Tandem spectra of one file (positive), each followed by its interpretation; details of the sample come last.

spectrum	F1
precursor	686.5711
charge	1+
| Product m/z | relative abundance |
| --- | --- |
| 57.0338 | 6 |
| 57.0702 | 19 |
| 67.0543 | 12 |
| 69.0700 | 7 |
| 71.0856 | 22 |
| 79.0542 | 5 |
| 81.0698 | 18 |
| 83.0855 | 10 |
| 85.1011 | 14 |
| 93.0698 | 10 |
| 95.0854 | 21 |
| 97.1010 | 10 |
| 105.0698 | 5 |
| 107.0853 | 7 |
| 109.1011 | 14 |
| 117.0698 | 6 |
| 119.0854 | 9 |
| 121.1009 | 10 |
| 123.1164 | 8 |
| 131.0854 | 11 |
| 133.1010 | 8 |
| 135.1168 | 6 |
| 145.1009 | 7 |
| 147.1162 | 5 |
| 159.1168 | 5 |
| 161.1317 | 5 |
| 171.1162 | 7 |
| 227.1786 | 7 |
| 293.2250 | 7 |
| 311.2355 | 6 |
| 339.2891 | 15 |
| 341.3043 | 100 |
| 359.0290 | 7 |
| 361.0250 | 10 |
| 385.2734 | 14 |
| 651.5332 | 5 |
Head-group and chain ions give diacylglycerol: DG 18:0_22:6, C43H72O5, [M+NH4]+. It comes off at 21.0 min. Collision energy 27.5.
Peak assignments: 651.5332 C43H71O4+ (loss of H2O + NH3) | 385.2734 C25H37O3+ | 341.3043 C21H41O3+ | 339.2891 C21H39O3+ | 311.2355 C22H31O+ | 293.2250 C22H29+ | 227.1786 C17H23+ | 171.1162 C13H15+ | 161.1317 C12H17+ | 159.1168 C12H15+ | 147.1162 C11H15+ | 145.1009 C11H13+ | 135.1168 C10H15+ | 133.1010 C10H13+ | 131.0854 C10H11+ | 123.1164 C9H15+ | 121.1009 C9H13+ | 119.0854 C9H11+ | 117.0698 C9H9+ | 109.1011 C8H13+ | 107.0853 C8H11+ | 105.0698 C8H9+ | 97.1010 C7H13+ | 95.0854 C7H11+ | 93.0698 C7H9+ | 85.1011 C6H13+ | 83.0855 C6H11+ | 81.0698 C6H9+ | 79.0542 C6H7+ | 71.0856 C5H11+ | 69.0700 C5H9+ | 67.0543 C5H7+ | 57.0702 C4H9+ | 57.0338 C3H5O+

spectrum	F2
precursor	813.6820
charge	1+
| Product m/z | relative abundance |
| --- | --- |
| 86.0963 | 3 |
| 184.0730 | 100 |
Likely formula C47H93N2O6P ([M+H]+, ion C47H94N2O6P+). Likely class: Sphingolipids. Estimated probability 0.99. It comes off at 21.0 min. Collision energy 27.5.

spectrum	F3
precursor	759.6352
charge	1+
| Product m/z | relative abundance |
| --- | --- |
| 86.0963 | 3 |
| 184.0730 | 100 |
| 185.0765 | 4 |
Lipid SM 38:1;O2 (C43H87N2O6P, [M+H]+); chains and positions are not fixed. Estimated probability 1.00. It comes off at 21.0 min. Collision energy 27.5.

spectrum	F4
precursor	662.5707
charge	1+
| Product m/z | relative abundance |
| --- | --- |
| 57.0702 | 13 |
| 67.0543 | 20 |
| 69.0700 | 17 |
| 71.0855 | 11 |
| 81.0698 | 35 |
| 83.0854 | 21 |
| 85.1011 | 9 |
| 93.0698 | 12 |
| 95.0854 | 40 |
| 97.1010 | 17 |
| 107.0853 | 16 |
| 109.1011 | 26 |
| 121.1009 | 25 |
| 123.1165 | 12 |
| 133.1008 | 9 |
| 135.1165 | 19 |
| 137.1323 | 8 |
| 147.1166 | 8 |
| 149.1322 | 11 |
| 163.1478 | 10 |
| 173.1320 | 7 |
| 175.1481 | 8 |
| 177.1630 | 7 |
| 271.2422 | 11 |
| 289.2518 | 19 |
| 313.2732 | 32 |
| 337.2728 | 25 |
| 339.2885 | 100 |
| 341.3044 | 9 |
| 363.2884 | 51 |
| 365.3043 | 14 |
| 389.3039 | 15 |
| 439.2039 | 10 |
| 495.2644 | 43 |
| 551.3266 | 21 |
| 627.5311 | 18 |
diacylglycerol; DG 18:1_20:3; C41H72O5; [M+NH4]+. It comes off at 21.0 min. Collision energy 27.5.
Peak assignments: 389.3039 C25H41O3+ | 365.3043 C23H41O3+ | 363.2884 C23H39O3+ | 341.3044 C21H41O3+ | 339.2885 C21H39O3+ | 337.2728 C21H37O3+ | 313.2732 C19H37O3+ | 289.2518 C20H33O+ | 271.2422 C20H31+ | 177.1630 C13H21+ | 175.1481 C13H19+ | 173.1320 C13H17+ | 163.1478 C12H19+ | 149.1322 C11H17+ | 147.1166 C11H15+ | 137.1323 C10H17+ | 135.1165 C10H15+ | 133.1008 C10H13+ | 123.1165 C9H15+ | 121.1009 C9H13+ | 109.1011 C8H13+ | 107.0853 C8H11+ | 97.1010 C7H13+ | 95.0854 C7H11+ | 93.0698 C7H9+ | 85.1011 C6H13+ | 83.0854 C6H11+ | 81.0698 C6H9+ | 71.0855 C5H11+ | 69.0700 C5H9+ | 67.0543 C5H7+ | 57.0702 C4H9+

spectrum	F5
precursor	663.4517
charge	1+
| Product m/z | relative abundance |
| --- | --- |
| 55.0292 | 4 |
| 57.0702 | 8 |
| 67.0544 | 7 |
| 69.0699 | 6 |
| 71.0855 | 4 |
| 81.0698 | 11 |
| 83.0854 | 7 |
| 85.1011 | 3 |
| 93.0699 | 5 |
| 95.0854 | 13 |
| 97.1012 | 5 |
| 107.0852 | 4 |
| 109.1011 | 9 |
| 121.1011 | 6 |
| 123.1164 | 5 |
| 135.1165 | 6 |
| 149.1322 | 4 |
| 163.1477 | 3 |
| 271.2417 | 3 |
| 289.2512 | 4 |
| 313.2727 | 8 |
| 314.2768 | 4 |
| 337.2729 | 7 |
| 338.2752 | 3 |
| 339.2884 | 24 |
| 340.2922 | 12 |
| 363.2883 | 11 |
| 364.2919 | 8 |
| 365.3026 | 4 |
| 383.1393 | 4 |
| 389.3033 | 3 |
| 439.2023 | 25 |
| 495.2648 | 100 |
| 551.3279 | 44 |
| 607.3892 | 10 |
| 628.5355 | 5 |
Likely formula C42H63O4P ([M+H]+, ion C42H64O4P+). Estimated probability 0.94. It comes off at 21.0 min. Collision energy 27.5.
Chance of each structure for C42H63O4P [M+H]+: Tris(2,4-di-tert-butylphenyl)phosphate, CC(C)(C)c1ccc(OP(=O)(Oc2ccc(C(C)(C)C)cc2C(C)(C)C)Oc2ccc(C(C)(C)C)cc2C(C)(C)C)c(C(C)(C)C)c1 0.30 | tris(3,5-ditert-butylphenyl) phosphate, CC(C)(C)c1cc(OP(=O)(Oc2cc(C(C)(C)C)cc(C(C)(C)C)c2)Oc2cc(C(C)(C)C)cc(C(C)(C)C)c2)cc(C(C)(C)C)c1 0.10 | tris(2,5-ditert-butylphenyl) phosphate, CC(C)(C)c1ccc(C(C)(C)C)c(OP(=O)(Oc2cc(C(C)(C)C)ccc2C(C)(C)C)Oc2cc(C(C)(C)C)ccc2C(C)(C)C)c1 0.06 | tris(3,4-ditert-butylphenyl) phosphate, CC(C)(C)c1ccc(OP(=O)(Oc2ccc(C(C)(C)C)c(C(C)(C)C)c2)Oc2ccc(C(C)(C)C)c(C(C)(C)C)c2)cc1C(C)(C)C 0.06 | not listed 0.48
Peak assignments: 607.3892 C38H56O4P+ (loss of C4H8) | 551.3279 C34H48O4P+ | 495.2648 C30H40O4P+ | 439.2023 C26H32O4P+ | 149.1322 C11H17+ | 135.1165 C10H15+ | 123.1164 C9H15+ | 121.1011 C9H13+ | 109.1011 C8H13+ | 107.0852 C8H11+ | 97.1012 C7H13+ | 95.0854 C7H11+ | 93.0699 C7H9+ | 83.0854 C6H11+ | 81.0698 C6H9+ | 69.0699 C5H9+ | 67.0544 C5H7+ | 57.0702 C4H9+

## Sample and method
MS platform: Thermo Q Exactive Orbitrap
Study design: Heart lipidomics of wild type and CHCHD10 S55L heterozygous knock-in mice fed a control or high fat diet from in utero until 75 days. The study tests how high fat diet alters the heart lipid profile in mutant versus wild type mice.
This injection: run type: pooled QC; method: positive mode; material: Heart; sample source: Heart; treatment: Control Diet
Project: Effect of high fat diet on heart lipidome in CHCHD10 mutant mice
